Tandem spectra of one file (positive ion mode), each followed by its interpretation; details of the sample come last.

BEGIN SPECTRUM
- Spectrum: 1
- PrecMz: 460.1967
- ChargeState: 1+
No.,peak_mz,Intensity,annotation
1,121.064,7.3,C8H9O+
2,127.039,3.0,
3,147.044,28.2,C9H7O2+
4,178.086,3.3,
5,207.064,3.9,
6,229.087,6.5,
7,298.144,100.0,C18H20NO3+ (loss of C6H10O5)
8,299.148,19.0,
9,314.163,3.2,
10,460.198,31.8,C24H30NO8+ precursor
END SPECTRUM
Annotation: C24H30NO8+; most likely C24H29NO8 as [M+H]+. No structure assigned. Confidence 0.94. Eluted at 157 s.
Ranked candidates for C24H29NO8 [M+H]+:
  CN(CCc1ccc(OC2OC(CO)C(O)C(O)C2O)cc1)C(=O)C=Cc1ccc(O)cc1 (in silico): 10%
  something else: 90%

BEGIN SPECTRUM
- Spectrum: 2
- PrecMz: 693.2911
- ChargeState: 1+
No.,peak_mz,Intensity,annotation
1,227.070,16.0,C14H11O3+
2,228.072,7.7,
3,245.081,41.5,C14H13O4+
4,246.085,6.0,
5,329.139,41.5,C19H21O5+
6,330.143,10.4,
7,347.153,14.7,
8,349.144,6.3,C22H21O4+
9,369.132,100.0,C21H21O6+
10,370.136,15.8,
END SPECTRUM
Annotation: Ion formula C38H45O12+; adduct and structure open. Likely class: Coumarins and derivatives. Confidence 0.99. Eluted at 354 s.

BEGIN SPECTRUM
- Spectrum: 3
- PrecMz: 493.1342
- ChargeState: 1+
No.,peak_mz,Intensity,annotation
1,109.028,6.7,C6H5O2+
2,127.038,13.6,C6H7O3+
3,145.028,26.7,C9H5O2+
4,175.040,19.3,C10H7O3+
5,177.056,75.0,
6,227.073,17.8,
7,242.120,9.4,
8,245.081,100.0,C14H13O4+
9,246.087,14.4,
10,409.115,8.2,
END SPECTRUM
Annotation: Ion formula C23H25O12+; adduct and structure open. Confidence 0.99. Eluted at 171 s.

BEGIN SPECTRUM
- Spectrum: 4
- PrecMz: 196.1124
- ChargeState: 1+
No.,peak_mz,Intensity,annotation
1,121.064,3.6,
2,142.065,2.3,
3,152.063,1.9,
4,161.035,2.1,
5,167.072,3.5,
6,170.040,2.2,
7,180.081,18.8,C13H10N+ (loss of CH4)
8,181.089,100.0,C13H11N+•
9,182.092,13.8,
10,196.113,64.7,C14H14N+ precursor
END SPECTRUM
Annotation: C14H14N+; most likely C14H13N as [M+H]+. No structure assigned. Confidence 0.95. Eluted at 347 s.

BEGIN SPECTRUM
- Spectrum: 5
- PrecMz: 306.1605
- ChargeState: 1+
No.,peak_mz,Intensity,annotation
1,130.066,4.6,C9H8N+ (loss of C10H12N2O)
2,134.060,100.0,C8H8NO+ (loss of C11H12N2)
3,135.064,7.4,
4,171.093,4.9,
5,175.087,8.6,C10H11N2O+ (loss of C9H9N)
6,189.103,7.1,C11H13N2O+ (loss of C8H7N)
7,247.122,9.2,C17H15N2+ (loss of C2H5NO)
8,275.118,15.1,C18H15N2O+ (loss of CH5N)
9,288.151,5.2,
10,306.161,39.9,C19H20N3O+ precursor
END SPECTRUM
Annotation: C19H20N3O+; most likely C19H19N3O as [M+H]+. No structure assigned. Confidence 1.00. Eluted at 287 s.

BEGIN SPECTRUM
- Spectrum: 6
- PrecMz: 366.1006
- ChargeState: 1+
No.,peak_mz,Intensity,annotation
1,147.044,1.5,
2,175.039,17.3,C10H7O3+ (loss of C7H13NO3S)
3,176.043,1.9,
4,187.039,10.6,C11H7O3+ (loss of C6H13NO3S)
5,203.070,100.0,C12H11O3+ (loss of C5H9NO3S)
6,204.074,11.1,
7,207.067,3.2,
8,245.081,19.7,C14H13O4+ (loss of C3H7NO2S)
9,246.082,2.4,
10,366.101,31.4,C17H20NO6S+ precursor
END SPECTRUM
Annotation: Ion formula C17H20NO6S+; adduct and structure open. Confidence 0.98. Eluted at 140 s.

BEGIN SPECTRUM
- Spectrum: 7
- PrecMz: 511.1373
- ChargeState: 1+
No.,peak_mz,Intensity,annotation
1,245.080,2.4,
2,247.089,2.7,
3,251.068,4.0,
4,267.064,100.0,C14H12NaO4+
5,268.067,16.2,
6,269.071,3.4,
7,281.079,11.5,
8,282.077,1.8,
9,299.092,1.8,
10,509.236,3.0,
END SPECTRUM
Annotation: Ion formula C28H24NaO8+; adduct and structure open. This ion alone may not settle the call. Confidence 0.94. Eluted at 231 s.

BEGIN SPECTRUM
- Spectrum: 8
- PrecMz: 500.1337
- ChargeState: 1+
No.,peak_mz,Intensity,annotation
1,189.057,4.9,
2,227.065,4.4,
3,243.101,6.5,C15H15O3+
4,244.061,28.8,C13H10NO4+
5,245.065,5.7,
6,259.098,24.8,
7,272.055,36.5,C14H10NO5+
8,273.063,72.0,C14H11NO5+•
9,274.068,22.4,
10,500.134,100.0,C28H22NO8+ precursor
END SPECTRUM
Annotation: C28H22NO8+; most likely C28H21NO8 as [M+H]+. No structure assigned. Likely class: Quinolines and derivatives. Confidence 0.97. Eluted at 367 s.
Ranked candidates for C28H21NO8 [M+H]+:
  COc1cc(O)c2c(=O)c3ccc(O)c(OC4=CC(C)(C)Oc5ccc6ccc(=O)oc6c54)c3[nH]c2c1 (in silico): 6%
  Cn1c2cc(O)cc(O)c2c(=O)c2ccc3c(c21)OCC(C)(C=Cc1c(O)ccc2ccc(=O)oc12)O3 (in silico): 4%
  something else: 90%

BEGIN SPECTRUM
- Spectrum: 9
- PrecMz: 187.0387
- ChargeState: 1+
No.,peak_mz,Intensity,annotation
1,115.054,2.4,C9H7+ (loss of C2O3)
2,131.049,34.1,C9H7O+ (loss of C2O2)
3,132.053,3.4,
4,133.063,2.2,
5,143.048,1.2,
6,158.071,0.9,
7,159.043,10.5,C10H7O2+ (loss of CO)
8,160.048,1.0,
9,185.062,1.5,
10,187.039,100.0,C11H7O3+ precursor
END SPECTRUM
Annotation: [M+H]+ of angelicin (C11H6O3); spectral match. O=c1ccc2ccc3occc3c2o1 Could also be Psoralen (O=c1ccc2cc3ccoc3cc2o1). Eluted at 326 s.

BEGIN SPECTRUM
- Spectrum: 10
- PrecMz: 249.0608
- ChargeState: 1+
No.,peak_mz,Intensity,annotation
1,85.029,100.0,C4H5O2+ (loss of C5H8O6)
2,87.006,58.4,
3,97.028,31.4,C5H5O2+ (loss of C4H8O6)
4,99.044,27.1,C5H7O2+ (loss of C4H6O6)
5,109.029,30.1,C6H5O2+ (loss of C3H8O6)
6,127.040,95.8,C6H7O3+ (loss of C3H6O5)
7,145.049,36.0,C6H9O4+ (loss of C3H4O4)
8,159.030,26.5,C6H7O5+ (loss of C3H6O3)
9,166.086,32.8,
10,231.050,25.7,C9H11O7+ (loss of H2O)
END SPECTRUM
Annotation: Ion formula C9H13O8+; adduct and structure open. Confidence 0.97. Eluted at 144 s.

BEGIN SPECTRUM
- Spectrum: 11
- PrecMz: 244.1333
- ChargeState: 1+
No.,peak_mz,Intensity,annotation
1,131.049,1.3,
2,132.081,1.8,
3,134.061,9.6,C8H8NO+ (loss of C7H10O)
4,160.075,3.8,
5,188.071,100.0,C11H10NO2+ (loss of C4H8)
6,189.073,11.1,
7,244.133,37.9,C15H18NO2+ precursor
END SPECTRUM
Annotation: C15H18NO2+; most likely C15H17NO2 as [M+H]+. No structure assigned. Confidence 0.99. Eluted at 289 s.
Ranked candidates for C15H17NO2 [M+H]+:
  Cn1c(=O)c2c(c3ccccc31)OC(C)(C)CC2: 20%
  something else: 80%

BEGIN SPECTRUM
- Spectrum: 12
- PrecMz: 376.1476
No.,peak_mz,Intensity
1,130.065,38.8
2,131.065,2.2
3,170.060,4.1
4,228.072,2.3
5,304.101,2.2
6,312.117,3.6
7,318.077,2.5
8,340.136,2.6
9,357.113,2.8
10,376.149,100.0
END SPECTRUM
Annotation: No annotation. Eluted at 238 s.

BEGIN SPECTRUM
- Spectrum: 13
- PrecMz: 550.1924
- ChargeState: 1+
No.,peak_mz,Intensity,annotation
1,167.071,10.3,C9H11O3+
2,175.039,38.0,C10H7O3+
3,177.054,15.1,C10H9O3+
4,205.050,63.4,C11H9O4+
5,206.054,12.8,
6,207.065,100.0,C11H11O4+
7,208.067,11.7,
8,313.073,15.6,
9,343.083,27.3,
10,371.116,9.7,
END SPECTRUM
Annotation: Ion formula C26H32NO12+; adduct and structure open. Confidence 0.98. Eluted at 160 s.

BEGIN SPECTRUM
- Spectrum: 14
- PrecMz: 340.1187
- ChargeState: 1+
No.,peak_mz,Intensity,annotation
1,282.075,4.9,C16H12NO4+ (loss of C3H6O)
2,284.055,4.3,C15H10NO5+ (loss of C4H8)
3,285.063,2.6,
4,307.082,1.6,
5,308.091,2.2,C18H14NO4+ (loss of CH4O)
6,310.072,29.1,C17H12NO5+ (loss of C2H6)
7,311.078,2.7,
8,325.094,6.9,C18H15NO5+•
9,338.102,2.3,
10,340.119,100.0,C19H18NO5+ precursor
END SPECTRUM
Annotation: C19H18NO5+; most likely C19H17NO5 as [M+H]+. No structure assigned. Likely class: Quinolines and derivatives. Confidence 0.96. Eluted at 355 s.
Ranked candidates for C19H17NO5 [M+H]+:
  COc1c(O)ccc2c(=O)c3c(O)cc4c(c3[nH]c12)C=CC(C)(C)O4: 20%
  Citracridone III, Cn1c2c(O)c(O)ccc2c(=O)c2c(O)cc3c(c21)C=CC(C)(C)O3: 5%
  something else: 75%

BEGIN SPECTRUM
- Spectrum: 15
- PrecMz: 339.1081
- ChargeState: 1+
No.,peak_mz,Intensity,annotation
1,81.034,11.6,C5H5O+
2,85.028,15.5,C4H5O2+
3,91.054,100.0,C7H7+
4,109.029,14.5,C6H5O2+
5,127.039,84.8,C6H7O3+
6,128.042,7.2,
7,177.055,10.9,C10H9O3+ (loss of C6H10O5)
8,181.051,8.8,
9,231.050,18.5,C9H11O7+ (loss of C7H8O)
10,306.110,7.0,
END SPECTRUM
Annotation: Ion formula C16H19O8+; adduct and structure open. Confidence 0.95. Eluted at 128 s.
Ranked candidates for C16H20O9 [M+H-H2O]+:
  O=C(O)CC(=O)OCC1OC(OCc2ccccc2)C(O)C(O)C1O: 30%
  something else: 70%

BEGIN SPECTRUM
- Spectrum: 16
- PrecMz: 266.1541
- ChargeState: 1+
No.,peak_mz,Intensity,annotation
1,168.080,19.1,C12H10N+ (loss of C6H10O)
2,180.080,20.4,C13H10N+ (loss of C5H10O)
3,181.089,100.0,C13H11N+•
4,182.093,16.2,
5,196.112,57.3,C14H14N+ (loss of C4H6O)
6,197.116,11.2,
7,208.110,9.4,
8,224.106,42.9,C15H14NO+ (loss of C3H6)
9,238.159,28.9,C17H20N+ (loss of CO)
10,266.154,67.4,C18H20NO+ precursor
END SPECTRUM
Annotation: Ion formula C18H20NO+; adduct and structure open. Confidence 1.00. Eluted at 346 s.

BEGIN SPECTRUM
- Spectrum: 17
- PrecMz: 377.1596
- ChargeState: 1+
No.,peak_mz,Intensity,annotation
1,205.049,19.3,C11H9O4+ (loss of C9H16O3)
2,214.065,5.5,
3,217.050,5.3,C12H9O4+ (loss of C8H16O3)
4,229.086,5.7,C14H13O3+ (loss of C6H12O4)
5,242.059,5.3,
6,257.082,100.0,C15H13O4+ (loss of C5H12O3)
7,258.085,13.0,
8,275.092,85.6,C15H15O5+ (loss of C5H10O2)
9,276.095,12.9,
10,359.150,22.5,
END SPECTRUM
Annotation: C20H25O7+; most likely C20H24O7 as [M+H]+. No structure assigned. Likely class: Coumarins and derivatives. Confidence 0.98. Eluted at 379 s.

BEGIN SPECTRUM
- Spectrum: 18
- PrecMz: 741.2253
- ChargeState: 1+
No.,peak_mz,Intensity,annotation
1,85.029,12.2,C4H5O2+
2,127.038,24.0,C6H7O3+
3,129.054,13.7,C6H9O3+
4,145.050,19.1,C6H9O4+
5,153.019,43.7,C7H5O4+
6,177.056,13.7,
7,207.065,33.7,C11H11O4+
8,271.081,15.5,C12H15O7+
9,289.071,100.0,C15H13O6+
10,301.071,14.8,C16H13O6+
END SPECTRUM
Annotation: C33H41O19+; most likely C33H40O19 as [M+H]+. No structure assigned. Likely class: Flavonoids. Confidence 0.91. Eluted at 171 s.
Ranked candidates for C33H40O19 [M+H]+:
  CC1OC(OC2C(Oc3cc(O)c4c(c3)OC(c3ccc(O)c(O)c3)CC4=O)OC(COC(=O)CC(C)(O)CC(=O)O)C(O)C2O)C(O)C(O)C1O (in silico): 19%
  something else: 81%

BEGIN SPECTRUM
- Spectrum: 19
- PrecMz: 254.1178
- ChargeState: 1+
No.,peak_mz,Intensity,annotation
1,77.038,3.7,
2,105.033,100.0,C7H5O+ (loss of C9H11NO)
3,106.036,6.8,
4,224.106,1.1,
5,226.086,5.3,C14H12NO2+ (loss of C2H4)
6,254.118,38.1,C16H16NO2+ precursor
END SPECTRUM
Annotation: Ion formula C16H16NO2+; adduct and structure open. Confidence 0.98. Eluted at 264 s.

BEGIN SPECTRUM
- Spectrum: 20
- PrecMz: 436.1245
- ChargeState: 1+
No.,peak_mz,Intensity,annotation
1,228.065,2.9,
2,230.046,2.4,
3,231.051,10.2,
4,232.060,2.5,
5,259.048,4.5,
6,273.147,7.8,
7,274.071,100.0,C14H12NO5+ (loss of C6H10O5)
8,275.075,14.5,
9,291.159,1.8,
10,436.125,62.0,C20H22NO10+ precursor
END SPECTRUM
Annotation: C20H22NO10+; most likely C20H21NO10 as [M+H]+. No structure assigned. Confidence 0.91. Eluted at 208 s.

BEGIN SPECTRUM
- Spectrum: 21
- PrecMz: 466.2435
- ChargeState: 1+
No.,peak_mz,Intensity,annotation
1,93.069,32.1,C7H9+
2,121.065,74.2,C8H9O+
3,121.101,43.3,C9H13+
4,138.092,64.6,C8H12NO+
5,149.095,35.9,C10H13O+
6,191.082,30.0,
7,303.048,38.8,
8,325.139,24.4,
9,448.232,50.1,C24H34NO7+ (loss of H2O)
10,466.243,100.0,C24H36NO8+ precursor
END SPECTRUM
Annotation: C24H36NO8+; most likely C24H35NO8 as [M+H]+. No structure assigned. Confidence 0.91. Eluted at 142 s.

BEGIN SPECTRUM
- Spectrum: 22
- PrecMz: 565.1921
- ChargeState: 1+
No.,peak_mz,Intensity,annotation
1,85.027,5.0,C4H5O2+
2,119.050,7.1,C8H7O+
3,147.045,12.3,C9H7O2+
4,175.039,24.2,C10H7O3+
5,176.043,4.1,
6,207.066,100.0,C11H11O4+
7,208.071,7.4,
8,257.082,20.8,C15H13O4+
9,351.108,5.4,C17H19O8+
10,369.119,13.8,C17H21O9+ (loss of C10H12O4)
END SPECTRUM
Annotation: C27H33O13+; most likely C27H32O13 as [M+H]+. No structure assigned. Confidence 0.96. Eluted at 202 s.

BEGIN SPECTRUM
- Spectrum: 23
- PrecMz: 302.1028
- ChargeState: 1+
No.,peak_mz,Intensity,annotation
1,161.103,3.0,
2,229.036,7.8,C12H7NO4+•
3,244.061,9.3,C13H10NO4+ (loss of C3H6O)
4,269.068,10.1,C15H11NO4+•
5,272.056,36.5,C14H10NO5+ (loss of C2H6)
6,273.056,7.3,
7,286.070,3.4,
8,287.079,40.9,C15H13NO5+•
9,288.081,6.9,
10,302.103,100.0,C16H16NO5+ precursor
END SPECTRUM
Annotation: C16H16NO5+; most likely C16H15NO5 as [M+H]+. No structure assigned. Likely class: Quinolines and derivatives. Confidence 0.94. Eluted at 301 s.
Ranked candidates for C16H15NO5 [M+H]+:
  Citrusinine I, COc1cc(O)c2c(=O)c3cccc(O)c3n(C)c2c1OC: 30%
  1,5-dihydroxy-2,3-dimethoxy-10-methyl-9-acridone, COc1cc2c(c(O)c1OC)c(=O)c1cccc(O)c1n2C: 6%
  something else: 64%

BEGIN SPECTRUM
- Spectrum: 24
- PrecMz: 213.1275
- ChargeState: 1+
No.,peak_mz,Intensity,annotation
1,129.069,11.6,
2,145.065,14.3,C10H9O+ (loss of C5H8)
3,165.069,13.4,C13H9+ (loss of C2H8O)
4,171.080,27.5,C12H11O+ (loss of C3H6)
5,172.084,12.2,
6,183.079,19.3,C13H11O+ (loss of C2H6)
7,184.086,9.4,
8,185.094,20.3,
9,198.104,36.3,C14H14O+•
10,213.129,100.0,C15H17O+ precursor
END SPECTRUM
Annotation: Ion formula C15H17O+; adduct and structure open. Confidence 1.00. Eluted at 358 s.

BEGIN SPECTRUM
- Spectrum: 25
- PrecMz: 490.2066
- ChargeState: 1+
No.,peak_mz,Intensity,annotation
1,121.064,11.0,C8H9O+
2,145.029,19.0,C9H5O2+
3,175.039,6.1,C10H7O3+
4,177.055,67.9,C10H9O3+
5,178.058,8.9,
6,207.065,18.9,C11H11O4+
7,259.097,17.9,
8,328.155,100.0,C19H22NO4+ (loss of C6H10O5)
9,329.157,23.2,
10,490.208,38.9,C25H32NO9+ precursor
END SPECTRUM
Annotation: C25H32NO9+; most likely C25H31NO9 as [M+H]+. No structure assigned. Confidence 0.97. Eluted at 161 s.

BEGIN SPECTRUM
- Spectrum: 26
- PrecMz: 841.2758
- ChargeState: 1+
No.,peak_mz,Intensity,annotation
1,119.049,4.6,C8H7O+
2,147.044,7.2,C9H7O2+
3,175.039,21.5,C10H7O3+
4,207.065,100.0,C11H11O4+
5,208.069,10.8,
6,209.072,1.9,
7,351.106,4.6,C17H19O8+
8,369.119,15.9,C17H21O9+
9,370.123,2.8,
10,575.174,2.3,
END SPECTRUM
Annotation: Ion formula C38H49O21+; adduct and structure open. Likely class: Cinnamic acids and derivatives. Confidence 0.95. Eluted at 168 s.

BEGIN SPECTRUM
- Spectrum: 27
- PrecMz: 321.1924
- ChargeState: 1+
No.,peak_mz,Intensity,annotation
1,128.119,8.7,C6H14N3+ (loss of C10H11NO3)
2,145.028,26.6,C9H5O2+ (loss of C7H20N4O)
3,146.031,3.4,
4,177.055,90.0,C10H9O3+ (loss of C6H16N4)
5,178.057,5.5,
6,247.144,3.8,C14H19N2O2+ (loss of C2H6N2O)
7,248.130,9.5,
8,281.080,5.1,
9,304.167,5.3,
10,321.193,100.0,C16H25N4O3+ precursor
END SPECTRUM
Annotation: C16H25N4O3+; most likely C16H24N4O3 as [M+H]+. No structure assigned. Likely class: Cinnamic acids and derivatives. Confidence 0.98. Eluted at 114 s.
Ranked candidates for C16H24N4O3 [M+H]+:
  CN=C(N)NCCCCNC(=O)C=Cc1ccc(O)c(OC)c1 (in silico): 20%
  something else: 80%

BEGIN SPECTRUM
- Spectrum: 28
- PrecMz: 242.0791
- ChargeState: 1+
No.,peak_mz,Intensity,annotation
1,131.049,10.1,C9H7O+ (loss of C3H6NNaO2)
2,160.052,10.9,C10H8O2+•
3,184.052,18.7,C12H8O2+•
4,187.038,29.5,
5,203.070,100.0,C12H11O3+ (loss of H2NNa)
6,212.047,35.0,
7,213.055,14.7,
8,215.033,9.4,
9,227.068,15.8,
10,230.057,13.4,
END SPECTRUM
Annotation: Ion formula C12H13NNaO3+; adduct and structure open. This ion alone may not settle the call. Confidence 0.95. Eluted at 230 s.

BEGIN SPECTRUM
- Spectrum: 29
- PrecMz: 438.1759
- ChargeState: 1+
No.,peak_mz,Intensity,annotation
1,155.143,3.8,
2,204.065,42.1,C11H10NO3+
3,205.068,6.5,
4,226.085,4.8,
5,228.065,4.3,
6,258.112,35.0,C15H16NO3+ (loss of C6H12O6)
7,259.116,6.3,
8,276.123,100.0,C15H18NO4+ (loss of C6H10O5)
9,277.127,21.7,
10,438.176,79.1,C21H28NO9+ precursor
END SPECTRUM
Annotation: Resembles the [M+H]+ spectrum of sec-o-Glucosylhamaudol (Cc1cc(=O)c2c(O)c3c(cc2o1)OC(C)(C)C(OC1OC(CO)C(O)C(O)C1O)C3, m/z 439.1599); the precursor differs by +HN -O. Likely C21H27NO9, observed as [M+H]+. Treat the relationship as a lead only. Eluted at 125 s.

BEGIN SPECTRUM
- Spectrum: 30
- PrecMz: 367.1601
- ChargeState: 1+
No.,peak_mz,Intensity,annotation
1,83.049,22.7,C5H7O+
2,97.028,26.0,C5H5O2+
3,101.059,37.6,C5H9O2+
4,109.029,14.2,C6H5O2+
5,119.071,29.2,C5H11O3+
6,127.039,31.0,C6H7O3+
7,145.050,74.4,C6H9O4+
8,207.065,16.2,
9,227.093,13.3,
10,245.102,100.0,C11H17O6+ (loss of C4H10O4)
END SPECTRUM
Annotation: C15H27O10+; most likely C15H26O10 as [M+H]+. No structure assigned. Likely class: Saccharolipids. Confidence 0.96. Eluted at 102 s.

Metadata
Source: Citrus sinensis
Mass spectrometer: maXis 4G
Preparation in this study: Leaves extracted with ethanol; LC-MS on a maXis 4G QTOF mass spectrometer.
Material: leaf
Extract: ethanol
Method: maXis 4G LC-MS
Project: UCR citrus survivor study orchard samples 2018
